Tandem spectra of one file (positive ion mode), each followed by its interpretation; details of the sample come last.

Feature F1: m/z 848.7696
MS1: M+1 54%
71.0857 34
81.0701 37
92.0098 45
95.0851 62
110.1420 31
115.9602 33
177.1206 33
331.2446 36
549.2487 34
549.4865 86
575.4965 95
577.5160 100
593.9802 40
Ion C53H102NO6+, likely [M+NH4]+ of C53H98O6; structure open. Class: Glycerolipids. RT 75 s. Collision energy 30.
Peaks: 71.0857 C5H11+; 81.0701 C6H9+; 95.0851 C7H11+; 549.4865 C35H65O4+; 577.5160 C37H69O4+

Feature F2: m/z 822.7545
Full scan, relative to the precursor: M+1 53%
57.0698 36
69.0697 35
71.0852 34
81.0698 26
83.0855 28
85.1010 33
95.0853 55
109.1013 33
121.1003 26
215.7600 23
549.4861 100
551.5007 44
triacylglycerol; TG 48:1; C51H96O6; [M+NH4]+. Only the total of carbons and double bonds is known. RT 76 s. Collision energy 30.
Peaks: 57.0698 C4H9+; 69.0697 C5H9+; 71.0852 C5H11+; 81.0698 C6H9+; 83.0855 C6H11+; 85.1010 C6H13+; 95.0853 C7H11+; 109.1013 C8H13+; 121.1003 C9H13+; 549.4861 C35H65O4+; 551.5007 C35H67O4+

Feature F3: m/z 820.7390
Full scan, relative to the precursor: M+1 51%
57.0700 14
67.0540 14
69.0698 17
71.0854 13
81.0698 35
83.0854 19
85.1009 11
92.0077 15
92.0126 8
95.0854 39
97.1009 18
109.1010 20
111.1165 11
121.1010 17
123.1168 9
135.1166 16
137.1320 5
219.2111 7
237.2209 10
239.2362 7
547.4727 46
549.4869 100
Lipid: TG 48:2 (C51H94O6, [M+NH4]+). RT 77 s. Collision energy 30.
Peaks: 57.0700 C4H9+; 67.0540 C5H7+; 69.0698 C5H9+; 71.0854 C5H11+; 81.0698 C6H9+; 83.0854 C6H11+; 85.1009 C6H13+; 95.0854 C7H11+; 97.1009 C7H13+; 109.1010 C8H13+; 111.1165 C8H15+; 121.1010 C9H13+; 123.1168 C9H15+; 135.1166 C10H15+; 137.1320 C10H17+; 219.2111 C16H27+; 237.2209 C16H29O+; 239.2362 C16H31O+; 549.4869 C35H65O4+

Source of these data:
Organism: Mus musculus
Acquired on: Thermo Q Exactive Orbitrap
Preparation in this study: Modified Folch extraction (methanol/chloroform/water 5:5:2) with internal standards; UHPLC on Accucore C30 column, Q Exactive Orbitrap, positive mode, full MS 200-2000 m/z with data-dependent MS2.
Treatment: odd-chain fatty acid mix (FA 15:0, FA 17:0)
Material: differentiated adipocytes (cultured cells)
Dose: 100 uM
Genotype: wild type
Time: 96 h
Strain: 3T3-L1
Title: Quantifying acyl-chain diversity in isobaric compound lipids containing monomethyl branched-chain fatty acids
Accession: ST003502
